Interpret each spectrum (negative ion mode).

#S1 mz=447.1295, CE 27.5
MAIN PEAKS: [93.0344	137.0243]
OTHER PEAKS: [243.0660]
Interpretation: C22H23O10-; most likely C22H24O10 as [M-H]-. No structure assigned.
Assigned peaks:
  m/z 243.0660 C14H11O4-
  m/z 137.0243 C7H5O3-
  m/z 93.0344 C6H5O-

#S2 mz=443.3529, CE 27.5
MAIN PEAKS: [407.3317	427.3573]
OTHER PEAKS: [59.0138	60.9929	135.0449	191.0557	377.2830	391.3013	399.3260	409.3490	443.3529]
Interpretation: C29H47O3-; most likely C29H48O3 as [M-H]-. No structure assigned.
Assigned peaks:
  m/z 443.3529 precursor
  m/z 407.3317 C29H43O- (loss of 2 H2O)
  m/z 399.3260 C27H43O2- (loss of C2H4O)
  m/z 391.3013 C28H39O- (loss of CH8O2)
  m/z 135.0449 C8H7O2-
  m/z 60.9929 CHO3-

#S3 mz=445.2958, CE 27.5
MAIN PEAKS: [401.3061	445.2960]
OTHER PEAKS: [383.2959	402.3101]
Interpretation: C27H41O5-; most likely C27H42O5 as [M-H]-. No structure assigned.
Assigned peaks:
  m/z 445.2960 precursor
  m/z 401.3061 C26H41O3- (loss of CO2)
  m/z 383.2959 C26H39O2- (loss of CH2O3)

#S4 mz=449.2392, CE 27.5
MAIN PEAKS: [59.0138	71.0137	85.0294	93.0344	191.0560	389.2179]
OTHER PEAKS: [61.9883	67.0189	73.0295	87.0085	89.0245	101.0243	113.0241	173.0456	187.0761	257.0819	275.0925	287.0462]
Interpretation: Ion formula C21H37O10-; adduct and structure open.
Assigned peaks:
  m/z 389.2179 C19H33O8- (loss of C2H4O2)
  m/z 191.0560 C7H11O6-
  m/z 187.0761 C12H11O2-
  m/z 173.0456 C7H9O5-
  m/z 113.0241 C5H5O3-
  m/z 101.0243 C4H5O3-
  m/z 93.0344 C6H5O-
  m/z 89.0245 C3H5O3-
  m/z 87.0085 C3H3O3-
  m/z 85.0294 C4H5O2-
  m/z 73.0295 C3H5O2-
  m/z 71.0137 C3H3O2-
  m/z 67.0189 C4H3O-
  m/z 59.0138 C2H3O2-

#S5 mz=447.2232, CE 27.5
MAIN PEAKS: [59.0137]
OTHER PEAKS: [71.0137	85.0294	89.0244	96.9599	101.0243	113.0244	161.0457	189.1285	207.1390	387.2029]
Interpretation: Ion formula C21H35O10-; adduct and structure open. Likely class: Prenol lipids.
Assigned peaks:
  m/z 387.2029 C19H31O8- (loss of C2H4O2)
  m/z 207.1390 C13H19O2-
  m/z 71.0137 C3H3O2-
  m/z 59.0137 C2H3O2-

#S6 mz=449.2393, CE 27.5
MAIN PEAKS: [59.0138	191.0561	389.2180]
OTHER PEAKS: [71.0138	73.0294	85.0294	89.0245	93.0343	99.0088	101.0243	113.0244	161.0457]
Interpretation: Ion formula C21H37O10-; adduct and structure open.
Assigned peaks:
  m/z 389.2180 C19H33O8- (loss of C2H4O2)
  m/z 191.0561 C7H11O6-
  m/z 161.0457 C6H9O5-
  m/z 113.0244 C5H5O3-
  m/z 101.0243 C4H5O3-
  m/z 93.0343 C6H5O-
  m/z 89.0245 C3H5O3-
  m/z 85.0294 C4H5O2-
  m/z 73.0294 C3H5O2-
  m/z 71.0138 C3H3O2-
  m/z 59.0138 C2H3O2-

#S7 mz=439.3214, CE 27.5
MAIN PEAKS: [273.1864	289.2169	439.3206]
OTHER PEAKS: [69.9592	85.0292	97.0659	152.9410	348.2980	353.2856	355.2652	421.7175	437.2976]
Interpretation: Ion formula C29H43O3-; adduct and structure open.
Assigned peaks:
  m/z 439.3206 precursor
  m/z 355.2652 C24H35O2- (loss of C5H8O)
  m/z 353.2856 C25H37O- (loss of C4H6O2)
  m/z 289.2169 C19H29O2-
  m/z 273.1864 C18H25O2-
  m/z 97.0659 C6H9O-
  m/z 85.0292 C4H5O2-
Candidates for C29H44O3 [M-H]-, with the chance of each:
  CC(C)CCCC(C)C1CCC2(C)C3=C(C(=O)CC12C)C1(C)CCC(=O)C(C)C1CC3=O 0.12
  none of these 0.88

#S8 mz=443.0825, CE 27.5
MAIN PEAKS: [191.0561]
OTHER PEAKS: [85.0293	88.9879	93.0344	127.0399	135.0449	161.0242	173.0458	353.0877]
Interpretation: Formula C18H20O13 ([M-H]-), rings plus double bonds: 9. No structure assigned.
Assigned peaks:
  m/z 353.0877 C16H17O9- (loss of C2H2O4)
  m/z 191.0561 C7H11O6-
  m/z 135.0449 C8H7O2-
  m/z 93.0344 C6H5O-
  m/z 85.0293 C4H5O2-

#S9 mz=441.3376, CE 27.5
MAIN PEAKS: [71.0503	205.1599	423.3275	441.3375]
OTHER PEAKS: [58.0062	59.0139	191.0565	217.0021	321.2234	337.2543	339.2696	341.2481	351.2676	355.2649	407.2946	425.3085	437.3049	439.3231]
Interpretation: C29H45O3-; most likely C29H46O3 as [M-H]-. No structure assigned.
Assigned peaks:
  m/z 441.3375 precursor
  m/z 423.3275 C29H43O2- (loss of H2O)
  m/z 407.2946 C28H39O2- (loss of CH6O)
  m/z 355.2649 C24H35O2- (loss of C5H10O)
  m/z 341.2481 C23H33O2-
  m/z 339.2696 C24H35O-
  m/z 337.2543 C24H33O-
  m/z 205.1599 C14H21O-
  m/z 71.0503 C4H7O-
  m/z 59.0139 C2H3O2-

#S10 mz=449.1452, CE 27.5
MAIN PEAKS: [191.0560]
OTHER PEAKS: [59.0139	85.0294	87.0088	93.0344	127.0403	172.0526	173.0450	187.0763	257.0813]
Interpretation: C22H25O10-; most likely C22H26O10 as [M-H]-. No structure assigned.
Assigned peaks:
  m/z 257.0813 C15H13O4-
  m/z 191.0560 C7H11O6-
  m/z 187.0763 C12H11O2-
  m/z 93.0344 C6H5O-
  m/z 85.0294 C4H5O2-

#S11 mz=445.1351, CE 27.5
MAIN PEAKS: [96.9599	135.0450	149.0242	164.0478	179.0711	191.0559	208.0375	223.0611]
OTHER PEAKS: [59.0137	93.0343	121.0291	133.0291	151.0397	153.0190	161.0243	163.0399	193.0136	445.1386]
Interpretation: C19H25O12-; most likely C17H22O10 as [M+CH3COO]-. No structure assigned.
Assigned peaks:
  m/z 445.1386 precursor
  m/z 223.0611 C11H11O5-
  m/z 208.0375 C10H8O5-•
  m/z 193.0136 C9H5O5-
  m/z 191.0559 C7H11O6-
  m/z 179.0711 C10H11O3-
  m/z 164.0478 C9H8O3-•
  m/z 163.0399 C9H7O3-
  m/z 161.0243 C9H5O3-
  m/z 153.0190 C7H5O4-
  m/z 151.0397 C8H7O3-
  m/z 149.0242 C8H5O3-
  m/z 135.0450 C8H7O2-
  m/z 133.0291 C8H5O2-
  m/z 121.0291 C7H5O2-
  m/z 93.0343 C6H5O-
  m/z 59.0137 C2H3O2-
Candidates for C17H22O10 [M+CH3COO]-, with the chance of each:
  Sinapic acid O-glucoside, COc1cc(C=CC(=O)O)cc(OC)c1OC1OC(CO)C(O)C(O)C1O 0.13
  none of these 0.87

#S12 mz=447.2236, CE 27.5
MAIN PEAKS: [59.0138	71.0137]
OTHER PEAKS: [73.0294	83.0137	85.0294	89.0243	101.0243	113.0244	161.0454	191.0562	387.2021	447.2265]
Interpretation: Ion formula C21H35O10-; adduct and structure open. Likely class: Prenol lipids.
Assigned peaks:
  m/z 447.2265 precursor
  m/z 387.2021 C19H31O8- (loss of C2H4O2)
  m/z 191.0562 C7H11O6-
  m/z 161.0454 C6H9O5-
  m/z 113.0244 C5H5O3-
  m/z 101.0243 C4H5O3-
  m/z 85.0294 C4H5O2-
  m/z 73.0294 C3H5O2-
  m/z 71.0137 C3H3O2-
  m/z 59.0138 C2H3O2-

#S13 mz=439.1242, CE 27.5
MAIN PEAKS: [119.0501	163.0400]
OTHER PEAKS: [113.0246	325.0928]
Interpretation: C20H23O11-; most likely C20H24O11 as [M-H]-. No structure assigned.
Assigned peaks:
  m/z 325.0928 C15H17O8-
  m/z 163.0400 C9H7O3-
  m/z 119.0501 C8H7O-

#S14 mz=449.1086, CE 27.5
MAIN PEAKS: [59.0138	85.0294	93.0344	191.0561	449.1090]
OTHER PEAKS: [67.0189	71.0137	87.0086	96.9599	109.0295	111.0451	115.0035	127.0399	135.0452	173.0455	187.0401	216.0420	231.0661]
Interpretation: C21H21O11-; most likely C21H22O11 as [M-H]-. No structure assigned.
Assigned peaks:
  m/z 449.1090 precursor
  m/z 231.0661 C13H11O4-
  m/z 191.0561 C7H11O6-
  m/z 173.0455 C7H9O5-
  m/z 111.0451 C6H7O2-
  m/z 109.0295 C6H5O2-
  m/z 93.0344 C6H5O-
  m/z 87.0086 C3H3O3-
  m/z 85.0294 C4H5O2-
  m/z 71.0137 C3H3O2-
  m/z 67.0189 C4H3O-
  m/z 59.0138 C2H3O2-

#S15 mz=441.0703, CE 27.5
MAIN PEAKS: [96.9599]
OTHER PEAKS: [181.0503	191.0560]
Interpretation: Level 4: C15H21O13S-.
Assigned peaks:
  m/z 96.9599 HO4S-

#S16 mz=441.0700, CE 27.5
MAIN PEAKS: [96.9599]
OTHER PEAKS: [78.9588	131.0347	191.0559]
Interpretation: Precursor ion composition C15H21O13S-; no structure assigned.
Assigned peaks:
  m/z 191.0559 C7H11O6-
  m/z 96.9599 HO4S-

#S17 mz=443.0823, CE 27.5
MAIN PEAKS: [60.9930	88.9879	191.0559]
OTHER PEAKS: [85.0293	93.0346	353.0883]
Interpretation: Tentative composition C18H19O13-.
Assigned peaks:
  m/z 353.0883 C16H17O9- (loss of C2H2O4)
  m/z 191.0559 C7H11O6-
  m/z 88.9879 C2HO4-
  m/z 85.0293 C4H5O2-
  m/z 60.9930 CHO3-

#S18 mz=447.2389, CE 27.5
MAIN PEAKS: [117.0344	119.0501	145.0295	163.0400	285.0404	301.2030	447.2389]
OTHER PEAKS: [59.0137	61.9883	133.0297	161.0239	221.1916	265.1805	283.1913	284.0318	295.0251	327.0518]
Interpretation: C25H35O7-; most likely C25H36O7 as [M-H]-. No structure assigned.
Assigned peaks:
  m/z 447.2389 precursor
  m/z 283.1913 C16H27O4-
  m/z 221.1916 C15H25O-
  m/z 163.0400 C9H7O3-
  m/z 145.0295 C9H5O2-
  m/z 133.0297 C8H5O2-
  m/z 119.0501 C8H7O-
  m/z 117.0344 C8H5O-
  m/z 59.0137 C2H3O2-

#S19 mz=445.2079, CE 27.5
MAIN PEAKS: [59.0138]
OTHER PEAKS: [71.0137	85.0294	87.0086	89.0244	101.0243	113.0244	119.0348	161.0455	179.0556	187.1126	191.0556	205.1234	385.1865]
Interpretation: C21H33O10-; most likely C21H34O10 as [M-H]-. No structure assigned. Likely class: Prenol lipids.
Assigned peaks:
  m/z 119.0348 C4H7O4-
  m/z 113.0244 C5H5O3-
  m/z 101.0243 C4H5O3-
  m/z 89.0244 C3H5O3-
  m/z 71.0137 C3H3O2-
  m/z 59.0138 C2H3O2-
Candidates, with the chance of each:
  CC(C=CC1(O)C(C)(C)CC(OC2OC(CO)C(O)C(O)C2O)CC1(C)O)=CC(=O)O as [M-H]- 0.05
  CC(=O)C=CC=C1C(C)(C)CC(OC2OC(CO)C(O)C(O)C2O)CC1(C)O as [M+HCOO]- 0.04
  CC(=CCC(COC1OC(CO)C(O)C(O)C1O)C(C)C(=O)O)CC1CC(C)C(=O)O1 as [M-H]- 0.03
  none of these 0.88

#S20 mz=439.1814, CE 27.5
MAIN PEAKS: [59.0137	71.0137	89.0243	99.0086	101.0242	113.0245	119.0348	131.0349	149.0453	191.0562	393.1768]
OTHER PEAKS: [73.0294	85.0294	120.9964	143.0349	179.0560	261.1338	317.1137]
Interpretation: Ion formula C18H31O12-; adduct and structure open.
Assigned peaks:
  m/z 393.1768 C17H29O10- (loss of CH2O2)
  m/z 261.1338 C12H21O6-
  m/z 191.0562 C7H11O6-
  m/z 179.0560 C6H11O6-
  m/z 149.0453 C5H9O5-
  m/z 131.0349 C5H7O4-
  m/z 119.0348 C4H7O4-
  m/z 113.0245 C5H5O3-
  m/z 101.0242 C4H5O3-
  m/z 99.0086 C4H3O3-
  m/z 89.0243 C3H5O3-
  m/z 85.0294 C4H5O2-
  m/z 73.0294 C3H5O2-
  m/z 71.0137 C3H3O2-
  m/z 59.0137 C2H3O2-

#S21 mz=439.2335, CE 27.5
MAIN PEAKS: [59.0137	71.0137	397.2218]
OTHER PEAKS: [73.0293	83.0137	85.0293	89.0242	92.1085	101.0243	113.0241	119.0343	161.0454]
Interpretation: C23H35O8-; most likely C23H36O8 as [M-H]-. No structure assigned.
Assigned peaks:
  m/z 397.2218 C21H33O7- (loss of C2H2O)
  m/z 161.0454 C6H9O5-
  m/z 119.0343 C4H7O4-
  m/z 113.0241 C5H5O3-
  m/z 101.0243 C4H5O3-
  m/z 89.0242 C3H5O3-
  m/z 85.0293 C4H5O2-
  m/z 83.0137 C4H3O2-
  m/z 73.0293 C3H5O2-
  m/z 71.0137 C3H3O2-
  m/z 59.0137 C2H3O2-

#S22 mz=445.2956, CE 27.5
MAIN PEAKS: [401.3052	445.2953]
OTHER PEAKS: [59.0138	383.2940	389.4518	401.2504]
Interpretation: C27H41O5-; most likely C27H42O5 as [M-H]-. No structure assigned.
Assigned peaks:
  m/z 445.2953 precursor
  m/z 401.3052 C26H41O3- (loss of CO2)
  m/z 383.2940 C26H39O2- (loss of CH2O3)
  m/z 59.0138 C2H3O2-
Candidates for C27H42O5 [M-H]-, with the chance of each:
  CC12CCC(O)C(C)(C)C1CCC1=C2CCC2(C)C(C(CCC(=O)O)C(=O)O)CCC12C (in silico) 0.11
  none of these 0.89

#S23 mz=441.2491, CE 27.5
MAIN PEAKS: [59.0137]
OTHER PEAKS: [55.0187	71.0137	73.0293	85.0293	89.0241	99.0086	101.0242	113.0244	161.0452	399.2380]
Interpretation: C23H37O8-; most likely C23H38O8 as [M-H]-. No structure assigned.
Assigned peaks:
  m/z 399.2380 C21H35O7- (loss of C2H2O)
  m/z 113.0244 C5H5O3-
  m/z 101.0242 C4H5O3-
  m/z 85.0293 C4H5O2-
  m/z 73.0293 C3H5O2-
  m/z 71.0137 C3H3O2-
  m/z 59.0137 C2H3O2-

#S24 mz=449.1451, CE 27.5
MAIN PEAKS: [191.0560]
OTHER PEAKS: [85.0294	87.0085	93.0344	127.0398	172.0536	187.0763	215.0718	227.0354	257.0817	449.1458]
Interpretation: C22H25O10-; most likely C22H26O10 as [M-H]-. No structure assigned.
Assigned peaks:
  m/z 449.1458 precursor
  m/z 257.0817 C15H13O4-
  m/z 191.0560 C7H11O6-
  m/z 187.0763 C12H11O2-
  m/z 93.0344 C6H5O-
  m/z 85.0294 C4H5O2-

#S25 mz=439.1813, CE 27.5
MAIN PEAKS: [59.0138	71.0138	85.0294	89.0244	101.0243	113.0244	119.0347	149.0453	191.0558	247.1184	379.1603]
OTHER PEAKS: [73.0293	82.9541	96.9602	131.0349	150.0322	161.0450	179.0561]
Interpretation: Ion formula C18H31O12-; adduct and structure open.
Assigned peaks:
  m/z 379.1603 C16H27O10- (loss of C2H4O2)
  m/z 247.1184 C11H19O6-
  m/z 191.0558 C7H11O6-
  m/z 179.0561 C6H11O6-
  m/z 161.0450 C6H9O5-
  m/z 149.0453 C5H9O5-
  m/z 131.0349 C5H7O4-
  m/z 119.0347 C4H7O4-
  m/z 113.0244 C5H5O3-
  m/z 101.0243 C4H5O3-
  m/z 89.0244 C3H5O3-
  m/z 85.0294 C4H5O2-
  m/z 73.0293 C3H5O2-
  m/z 71.0138 C3H3O2-
  m/z 59.0138 C2H3O2-

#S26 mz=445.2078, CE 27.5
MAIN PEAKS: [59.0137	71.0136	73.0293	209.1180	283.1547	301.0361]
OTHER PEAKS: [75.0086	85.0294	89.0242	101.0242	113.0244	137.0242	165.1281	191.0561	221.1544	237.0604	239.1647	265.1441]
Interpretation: C21H33O10-; most likely C21H34O10 as [M-H]-. No structure assigned.
Assigned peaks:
  m/z 283.1547 C15H23O5-
  m/z 265.1441 C15H21O4-
  m/z 239.1647 C14H23O3-
  m/z 237.0604 C8H13O8-
  m/z 221.1544 C14H21O2-
  m/z 209.1180 C12H17O3-
  m/z 191.0561 C7H11O6-
  m/z 165.1281 C11H17O-
  m/z 137.0242 C7H5O3-
  m/z 113.0244 C5H5O3-
  m/z 101.0242 C4H5O3-
  m/z 89.0242 C3H5O3-
  m/z 85.0294 C4H5O2-
  m/z 75.0086 C2H3O3-
  m/z 73.0293 C3H5O2-
  m/z 71.0136 C3H3O2-
  m/z 59.0137 C2H3O2-

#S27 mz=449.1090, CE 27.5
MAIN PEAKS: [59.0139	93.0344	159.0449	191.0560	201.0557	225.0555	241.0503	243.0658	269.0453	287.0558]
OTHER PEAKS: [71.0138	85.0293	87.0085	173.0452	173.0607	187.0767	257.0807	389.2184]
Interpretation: C21H21O11-; most likely C21H22O11 as [M-H]-. No structure assigned.
Assigned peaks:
  m/z 287.0558 C15H11O6-
  m/z 269.0453 C15H9O5-
  m/z 257.0807 C15H13O4-
  m/z 243.0658 C14H11O4-
  m/z 241.0503 C14H9O4-
  m/z 225.0555 C14H9O3-
  m/z 201.0557 C12H9O3-
  m/z 191.0560 C7H11O6-
  m/z 187.0767 C12H11O2-
  m/z 173.0607 C11H9O2-
  m/z 173.0452 C7H9O5-
  m/z 159.0449 C10H7O2-
  m/z 93.0344 C6H5O-
  m/z 87.0085 C3H3O3-
  m/z 85.0293 C4H5O2-
  m/z 71.0138 C3H3O2-
  m/z 59.0139 C2H3O2-

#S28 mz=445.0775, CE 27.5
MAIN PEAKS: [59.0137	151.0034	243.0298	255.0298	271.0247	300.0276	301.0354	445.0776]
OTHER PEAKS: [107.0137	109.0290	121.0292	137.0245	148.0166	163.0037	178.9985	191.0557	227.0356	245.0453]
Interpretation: C21H17O11-; most likely C21H18O11 as [M-H]-. No structure assigned. Likely class: Flavonoids.
Assigned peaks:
  m/z 445.0776 precursor
  m/z 301.0354 C15H9O7-
  m/z 300.0276 C15H8O7-•
  m/z 245.0453 C13H9O5-
  m/z 243.0298 C13H7O5-
  m/z 227.0356 C13H7O4-
  m/z 137.0245 C7H5O3-
  m/z 121.0292 C7H5O2-
  m/z 109.0290 C6H5O2-
  m/z 59.0137 C2H3O2-

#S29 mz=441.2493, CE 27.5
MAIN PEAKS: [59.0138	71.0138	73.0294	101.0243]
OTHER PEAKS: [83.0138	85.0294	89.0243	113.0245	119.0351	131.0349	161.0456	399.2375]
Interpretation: C23H37O8-; most likely C23H38O8 as [M-H]-. No structure assigned.
Assigned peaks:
  m/z 161.0456 C6H9O5-
  m/z 131.0349 C5H7O4-
  m/z 113.0245 C5H5O3-
  m/z 101.0243 C4H5O3-
  m/z 89.0243 C3H5O3-
  m/z 85.0294 C4H5O2-
  m/z 83.0138 C4H3O2-
  m/z 73.0294 C3H5O2-
  m/z 71.0138 C3H3O2-
  m/z 59.0138 C2H3O2-

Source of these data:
Organism listed for the study: Nerium oleander
Mass spectrometer: Q Exactive
Project: Reference metabolome of Nerium oleander, several tissues, redundant spectra removed
